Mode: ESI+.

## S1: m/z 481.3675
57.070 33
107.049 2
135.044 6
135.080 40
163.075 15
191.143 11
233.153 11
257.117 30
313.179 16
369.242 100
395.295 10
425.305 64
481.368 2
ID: Ion formula probably C32H49O3+. RT 8.9 min.
Assigned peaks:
57.070: C4H9+
135.044: C8H7O2+
135.080: C9H11O+
163.075: C10H11O2+
191.143: C13H19O+
233.153: C15H21O2+
257.117: C16H17O3+
313.179: C20H25O3+
369.242: C24H33O3+
395.295: C27H39O2+ loss of C5H10O
425.305: C28H41O3+ loss of C4H8
481.368: precursor

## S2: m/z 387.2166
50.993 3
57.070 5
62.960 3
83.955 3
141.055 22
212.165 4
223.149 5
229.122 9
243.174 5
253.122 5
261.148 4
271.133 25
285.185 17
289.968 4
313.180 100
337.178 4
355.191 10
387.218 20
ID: Composition C23H31O5+; not identified further. RT 9.3 min.
Assigned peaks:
57.070: C4H9+
141.055: C7H9O3+
223.149: C17H19+
229.122: C15H17O2+
243.174: C17H23O+
253.122: C17H17O2+
261.148: C16H21O3+
271.133: C17H19O3+
285.185: C19H25O2+
313.180: C20H25O3+ loss of C3H6O2
355.191: C22H27O4+ loss of CH4O
387.218: precursor

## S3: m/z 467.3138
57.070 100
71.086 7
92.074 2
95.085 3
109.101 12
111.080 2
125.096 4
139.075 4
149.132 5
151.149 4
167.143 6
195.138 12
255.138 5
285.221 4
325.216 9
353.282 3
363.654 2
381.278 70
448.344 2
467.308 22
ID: Composition C28H44NaO4+; not identified further. This ion alone may not settle the call. RT 8.7 min.
Assigned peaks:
57.070: C4H9+
71.086: C5H11+
109.101: C8H13+
125.096: C8H13O+
149.132: C11H17+
151.149: C11H19+
167.143: C11H19O+
195.138: C12H19O2+
255.138: C17H19O2+
325.216: C22H29O2+
381.278: C26H37O2+ loss of C2H7NaO2
467.308: precursor

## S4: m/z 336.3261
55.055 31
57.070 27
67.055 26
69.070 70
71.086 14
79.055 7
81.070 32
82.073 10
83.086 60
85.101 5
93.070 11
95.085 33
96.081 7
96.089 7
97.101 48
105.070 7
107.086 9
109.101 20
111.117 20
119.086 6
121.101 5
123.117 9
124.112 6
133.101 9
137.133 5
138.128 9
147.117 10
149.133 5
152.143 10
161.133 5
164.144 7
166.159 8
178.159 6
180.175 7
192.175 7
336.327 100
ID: Composition C22H42NO+; not identified further. RT 7.6 min.
Assigned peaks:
55.055: C4H7+
57.070: C4H9+
67.055: C5H7+
69.070: C5H9+
71.086: C5H11+
79.055: C6H7+
81.070: C6H9+
83.086: C6H11+
85.101: C6H13+
93.070: C7H9+
95.085: C7H11+
96.081: C6H10N+
97.101: C7H13+
105.070: C8H9+
107.086: C8H11+
109.101: C8H13+
111.117: C8H15+
119.086: C9H11+
121.101: C9H13+
123.117: C9H15+
124.112: C8H14N+
133.101: C10H13+
137.133: C10H17+
138.128: C9H16N+
147.117: C11H15+
149.133: C11H17+
152.143: C10H18N+
161.133: C12H17+
164.144: C11H18N+
166.159: C11H20N+
178.159: C12H20N+
180.175: C12H22N+
192.175: C13H22N+
336.327: precursor

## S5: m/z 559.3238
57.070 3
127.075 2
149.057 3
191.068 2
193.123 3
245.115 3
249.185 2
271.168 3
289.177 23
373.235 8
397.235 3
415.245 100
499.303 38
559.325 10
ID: Likely formula C30H48O8 ([M+Na]+, ion C30H48NaO8+). RT 8.0 min.
Assigned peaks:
289.177: C16H26NaO3+
373.235: C21H34NaO4+
415.245: C23H36NaO5+
499.303: C28H44NaO6+ loss of C2H4O2
559.325: precursor

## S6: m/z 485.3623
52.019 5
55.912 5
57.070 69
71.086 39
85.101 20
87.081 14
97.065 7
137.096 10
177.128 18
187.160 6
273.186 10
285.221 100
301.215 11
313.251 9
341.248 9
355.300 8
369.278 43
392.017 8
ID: Composition C31H49O4+; not identified further. RT 9.3 min.
Assigned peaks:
57.070: C4H9+
71.086: C5H11+
85.101: C6H13+
87.081: C5H11O+
97.065: C6H9O+
137.096: C9H13O+
177.128: C12H17O+
285.221: C20H29O+
341.248: C23H33O2+
355.300: C25H39O+
369.278: C25H37O2+

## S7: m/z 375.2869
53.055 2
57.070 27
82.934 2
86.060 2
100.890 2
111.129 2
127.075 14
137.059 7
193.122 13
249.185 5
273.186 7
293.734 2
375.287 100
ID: Composition C22H40NaO3+; not identified further. This ion alone may not settle the call. RT 8.1 min.
Assigned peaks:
57.070: C4H9+
127.075: C7H11O2+
137.059: C8H9O2+
193.122: C12H17O2+
249.185: C16H25O2+
375.287: precursor

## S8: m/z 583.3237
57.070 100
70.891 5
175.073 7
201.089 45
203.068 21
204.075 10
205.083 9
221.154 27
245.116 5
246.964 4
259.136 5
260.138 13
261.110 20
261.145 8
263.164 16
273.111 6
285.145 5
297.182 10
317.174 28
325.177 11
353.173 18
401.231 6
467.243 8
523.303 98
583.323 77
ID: Likely formula C32H48O8 ([M+Na]+, ion C32H48NaO8+). RT 7.8 min.
Assigned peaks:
57.070: C4H9+
175.073: C9H12NaO2+
201.089: C11H14NaO2+
203.068: C10H12NaO3+
204.075: C10H13NaO3+•
205.083: C10H14NaO3+
221.154: C14H21O2+
260.138: C14H21NaO3+•
261.110: C13H18NaO4+
263.164: C16H23O3+
273.111: C16H17O4+
285.145: C16H22NaO3+
297.182: C18H26NaO2+
317.174: C19H25O4+
325.177: C19H26NaO3+
353.173: C20H26NaO4+
523.303: C30H44NaO6+ loss of C2H4O2
583.323: precursor

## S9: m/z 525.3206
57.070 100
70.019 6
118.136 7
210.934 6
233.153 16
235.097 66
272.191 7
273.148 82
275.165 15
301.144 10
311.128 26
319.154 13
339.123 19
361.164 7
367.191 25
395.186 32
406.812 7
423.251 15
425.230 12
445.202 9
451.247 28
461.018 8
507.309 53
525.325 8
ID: Ion formula probably C32H45O6+. RT 7.6 min.
Assigned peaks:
57.070: C4H9+
233.153: C15H21O2+
235.097: C13H15O4+
273.148: C17H21O3+
275.165: C17H23O3+
301.144: C18H21O4+
311.128: C19H19O4+
319.154: C18H23O5+
339.123: C20H19O5+
361.164: C20H25O6+
367.191: C23H27O4+
395.186: C24H27O5+
451.247: C28H35O5+ loss of C4H10O
507.309: C32H43O5+ loss of H2O
525.325: precursor

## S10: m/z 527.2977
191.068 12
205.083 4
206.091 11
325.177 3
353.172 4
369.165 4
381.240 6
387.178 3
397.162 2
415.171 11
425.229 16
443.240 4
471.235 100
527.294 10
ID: Likely formula C29H44O7 ([M+Na]+, ion C29H44NaO7+). RT 7.9 min.
Assigned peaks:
191.068: C9H12NaO3+
353.172: C20H26NaO4+
381.240: C23H34NaO3+
415.171: C21H28NaO7+
425.229: C24H34NaO5+
443.240: C24H36NaO6+ loss of C5H8O
471.235: C25H36NaO7+ loss of C4H8
527.294: precursor

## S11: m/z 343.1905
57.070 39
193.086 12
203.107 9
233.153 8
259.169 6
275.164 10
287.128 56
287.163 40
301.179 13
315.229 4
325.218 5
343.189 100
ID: Composition C21H27O4+; not identified further. RT 7.9 min.
Assigned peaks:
57.070: C4H9+
193.086: C11H13O3+
203.107: C13H15O2+
233.153: C15H21O2+
259.169: C17H23O2+ loss of C4H4O2
275.164: C17H23O3+ loss of C4H4O
287.128: C17H19O4+ loss of C4H8
287.163: C18H23O3+ loss of C3H4O
301.179: C19H25O3+ loss of C2H2O
343.189: precursor

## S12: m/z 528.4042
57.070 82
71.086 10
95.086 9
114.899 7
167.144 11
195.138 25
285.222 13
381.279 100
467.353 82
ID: Precursor ion composition C33H54NO4+; no structure assigned. RT 8.8 min.
Assigned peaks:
57.070: C4H9+
71.086: C5H11+
95.086: C7H11+
167.144: C11H19O+
195.138: C12H19O2+
285.222: C20H29O+
381.279: C26H37O2+
467.353: C31H47O3+ loss of C2H7NO

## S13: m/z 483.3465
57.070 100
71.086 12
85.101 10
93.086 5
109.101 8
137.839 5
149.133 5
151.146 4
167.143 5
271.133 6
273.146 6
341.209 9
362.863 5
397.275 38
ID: Composition C31H47O4+; not identified further. RT 9.1 min.
Assigned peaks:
57.070: C4H9+
71.086: C5H11+
85.101: C6H13+
109.101: C8H13+
149.133: C11H17+
167.143: C11H19O+
271.133: C17H19O3+
397.275: C26H37O3+ loss of C5H10O

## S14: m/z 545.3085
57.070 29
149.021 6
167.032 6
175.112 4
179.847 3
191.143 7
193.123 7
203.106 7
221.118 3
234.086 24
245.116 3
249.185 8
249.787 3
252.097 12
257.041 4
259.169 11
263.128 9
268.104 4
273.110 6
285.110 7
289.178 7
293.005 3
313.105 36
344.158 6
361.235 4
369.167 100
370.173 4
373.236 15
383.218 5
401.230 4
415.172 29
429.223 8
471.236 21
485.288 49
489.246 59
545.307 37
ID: Likely formula C29H46O8 ([M+Na]+, ion C29H46NaO8+). RT 7.9 min.
Assigned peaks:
57.070: C4H9+
149.021: C6H6NaO3+
167.032: C6H8NaO4+
175.112: C12H15O+
191.143: C13H19O+
193.123: C12H17O2+
203.106: C13H15O2+
234.086: C11H15NaO4+•
249.185: C16H25O2+
259.169: C17H23O2+
263.128: C15H19O4+
273.110: C14H18NaO4+
285.110: C15H18NaO4+
289.178: C16H26NaO3+
313.105: C16H18NaO5+
369.167: C20H26NaO5+
373.236: C21H34NaO4+
383.218: C22H32NaO4+
401.230: C22H34NaO5+
415.172: C21H28NaO7+
429.223: C23H34NaO6+
471.236: C25H36NaO7+ loss of C4H10O
485.288: C27H42NaO6+ loss of C2H4O2
489.246: C25H38NaO8+ loss of C4H8
545.307: precursor

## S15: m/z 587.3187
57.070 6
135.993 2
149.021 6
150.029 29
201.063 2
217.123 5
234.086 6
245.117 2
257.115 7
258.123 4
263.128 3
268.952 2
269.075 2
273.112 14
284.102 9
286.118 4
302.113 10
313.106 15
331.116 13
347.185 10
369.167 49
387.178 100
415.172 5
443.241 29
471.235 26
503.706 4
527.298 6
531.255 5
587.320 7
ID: Likely formula C31H48O9 ([M+Na]+, ion C31H48NaO9+). RT 8.4 min.
Assigned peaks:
57.070: C4H9+
149.021: C6H6NaO3+
217.123: C14H17O2+
257.115: C14H18NaO3+
273.112: C16H17O4+
302.113: C15H19NaO5+•
331.116: C16H20NaO6+
347.185: C20H27O5+
369.167: C20H26NaO5+
387.178: C20H28NaO6+
415.172: C21H28NaO7+
443.241: C24H36NaO6+
471.235: C25H36NaO7+
527.298: C29H44NaO7+ loss of C2H4O2
531.255: C27H40NaO9+ loss of C4H8
587.320: precursor

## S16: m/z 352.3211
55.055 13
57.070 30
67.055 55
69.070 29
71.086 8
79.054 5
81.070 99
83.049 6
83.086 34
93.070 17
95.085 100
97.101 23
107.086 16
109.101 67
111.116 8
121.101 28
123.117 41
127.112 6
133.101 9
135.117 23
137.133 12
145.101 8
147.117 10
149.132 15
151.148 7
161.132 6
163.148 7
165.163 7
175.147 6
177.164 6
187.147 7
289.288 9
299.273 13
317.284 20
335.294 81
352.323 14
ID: Composition C22H42NO2+; not identified further. RT 7.8 min.
Assigned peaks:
55.055: C4H7+
57.070: C4H9+
67.055: C5H7+
69.070: C5H9+
71.086: C5H11+
79.054: C6H7+
81.070: C6H9+
83.049: C5H7O+
83.086: C6H11+
93.070: C7H9+
95.085: C7H11+
97.101: C7H13+
107.086: C8H11+
109.101: C8H13+
111.116: C8H15+
121.101: C9H13+
123.117: C9H15+
127.112: C8H15O+
133.101: C10H13+
135.117: C10H15+
137.133: C10H17+
145.101: C11H13+
147.117: C11H15+
149.132: C11H17+
151.148: C11H19+
161.132: C12H17+
163.148: C12H19+
165.163: C12H21+
177.164: C13H21+
187.147: C14H19+
289.288: C21H37+ loss of CH5NO2
299.273: C22H35+ loss of 2 H2O + NH3
317.284: C22H37O+ loss of H2O + NH3
335.294: C22H39O2+ loss of NH3
352.323: precursor

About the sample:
Source given for the study: environmental samples
Acquired on: Q Exactive
Preparation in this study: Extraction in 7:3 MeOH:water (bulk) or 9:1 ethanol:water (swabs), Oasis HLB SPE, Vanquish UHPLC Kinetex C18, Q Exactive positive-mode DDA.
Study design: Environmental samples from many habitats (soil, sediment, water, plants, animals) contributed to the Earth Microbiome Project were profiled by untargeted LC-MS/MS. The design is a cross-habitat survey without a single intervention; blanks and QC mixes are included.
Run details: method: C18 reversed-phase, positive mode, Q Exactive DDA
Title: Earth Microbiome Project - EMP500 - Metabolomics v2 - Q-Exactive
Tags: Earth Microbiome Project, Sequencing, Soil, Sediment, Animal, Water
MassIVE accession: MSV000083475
